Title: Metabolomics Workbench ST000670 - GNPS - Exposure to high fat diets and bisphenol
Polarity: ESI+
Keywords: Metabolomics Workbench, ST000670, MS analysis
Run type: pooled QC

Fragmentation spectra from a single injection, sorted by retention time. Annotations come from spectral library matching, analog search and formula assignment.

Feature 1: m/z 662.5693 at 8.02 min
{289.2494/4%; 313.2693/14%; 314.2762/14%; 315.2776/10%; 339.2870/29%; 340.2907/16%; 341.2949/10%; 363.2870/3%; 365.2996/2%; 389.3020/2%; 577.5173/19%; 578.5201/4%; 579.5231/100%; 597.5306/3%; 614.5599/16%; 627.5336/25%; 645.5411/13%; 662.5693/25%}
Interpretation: The ion is C41H76NO5+. Likely class: Glycerolipids. Estimated probability 0.98.
Peak formulas, by exact mass: m/z 577.5173 C37H69O4+ (loss of C4H7NO); m/z 627.5336 C41H71O4+ (loss of H2O + NH3); m/z 662.5693 C41H76NO5+ (precursor)

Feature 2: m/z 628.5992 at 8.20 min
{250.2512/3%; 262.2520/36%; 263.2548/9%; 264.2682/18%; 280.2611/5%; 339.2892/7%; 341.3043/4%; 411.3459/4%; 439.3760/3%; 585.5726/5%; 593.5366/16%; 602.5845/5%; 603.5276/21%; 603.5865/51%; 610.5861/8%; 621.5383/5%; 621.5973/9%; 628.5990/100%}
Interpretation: Formula only (level 4): ion C42H78NO2+; adduct uncertain.
Peak formulas, by exact mass: m/z 262.2520 C18H32N+; m/z 264.2682 C18H34N+; m/z 602.5845 C40H76NO2+ (loss of C2H2); m/z 628.5990 C42H78NO2+ (precursor)

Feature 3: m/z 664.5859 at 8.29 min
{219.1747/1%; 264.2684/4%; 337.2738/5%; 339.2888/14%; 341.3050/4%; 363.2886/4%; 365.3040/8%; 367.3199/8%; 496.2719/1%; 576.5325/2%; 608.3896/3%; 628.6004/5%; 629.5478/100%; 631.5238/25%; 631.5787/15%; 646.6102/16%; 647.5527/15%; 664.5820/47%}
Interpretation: Tentative composition C41H78NO5+.
Peak formulas, by exact mass: m/z 337.2738 C21H37O3+; m/z 339.2888 C21H39O3+; m/z 341.3050 C21H41O3+; m/z 365.3040 C23H41O3+; m/z 367.3199 C23H43O3+; m/z 629.5478 C41H73O4+ (loss of H2O + NH3); m/z 664.5820 C41H78NO5+ (precursor)

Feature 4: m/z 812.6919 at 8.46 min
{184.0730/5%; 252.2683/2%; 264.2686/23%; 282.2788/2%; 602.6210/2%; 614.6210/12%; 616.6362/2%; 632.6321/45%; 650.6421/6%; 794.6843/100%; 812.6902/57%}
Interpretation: C48H93NO8, [M+H]+: HexCer 18:1;O2/24:0 or an isomer (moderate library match). Compound class: hexosylceramide.
Peak formulas, by exact mass: m/z 252.2683 C17H34N+; m/z 264.2686 C18H34N+; m/z 282.2788 C18H36NO+; m/z 602.6210 C41H80NO+; m/z 616.6362 C42H82NO+ (loss of C6H12O7); m/z 632.6321 C42H82NO2+ (loss of C6H12O6); m/z 794.6843 C48H92NO7+ (loss of H2O); m/z 812.6902 C48H94NO8+ (precursor)

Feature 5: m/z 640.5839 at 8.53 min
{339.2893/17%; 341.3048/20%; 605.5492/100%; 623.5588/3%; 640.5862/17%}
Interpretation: Ion C39H78NO5+, likely [M+NH4]+ of C39H74O5; structure open. Likely class: Glycerolipids. Estimated probability 1.00.
Peak formulas, by exact mass: m/z 339.2893 C21H39O3+; m/z 341.3048 C21H41O3+; m/z 605.5492 C39H73O4+ (loss of H2O + NH3); m/z 640.5862 C39H78NO5+ (precursor)

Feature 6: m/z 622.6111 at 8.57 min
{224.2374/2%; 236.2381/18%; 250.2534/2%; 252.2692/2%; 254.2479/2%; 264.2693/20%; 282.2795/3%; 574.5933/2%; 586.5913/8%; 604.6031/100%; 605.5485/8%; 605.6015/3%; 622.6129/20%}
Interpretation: Ion C40H80NO3+, likely [M+H]+ of C40H79NO3; structure open. Likely class: Sphingolipids. Estimated probability 0.98.
Peak formulas, by exact mass: m/z 236.2381 C16H30N+; m/z 264.2693 C18H34N+; m/z 586.5913 C40H76NO+ (loss of 2 H2O); m/z 604.6031 C40H78NO2+ (loss of H2O); m/z 622.6129 C40H80NO3+ (precursor)

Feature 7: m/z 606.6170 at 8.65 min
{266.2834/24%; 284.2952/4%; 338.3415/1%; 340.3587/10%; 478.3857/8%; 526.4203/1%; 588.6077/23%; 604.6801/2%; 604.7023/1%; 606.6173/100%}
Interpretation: The ion is C40H80NO2+. Likely class: Sphingolipids. Estimated probability 1.00.
Peak formulas, by exact mass: m/z 266.2834 C18H36N+; m/z 284.2952 C18H38NO+; m/z 340.3587 C22H46NO+; m/z 588.6077 C40H78NO+ (loss of H2O); m/z 606.6173 C40H80NO2+ (precursor)

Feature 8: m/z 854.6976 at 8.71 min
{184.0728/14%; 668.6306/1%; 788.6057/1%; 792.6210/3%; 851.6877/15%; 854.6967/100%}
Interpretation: Lipid: PC O-42:3 (C50H96NO7P, [M+H]+). Only the total of carbons and double bonds is known.
Peak formulas, by exact mass: m/z 184.0728 C5H15NO4P+; m/z 854.6967 C50H97NO7P+ (precursor)
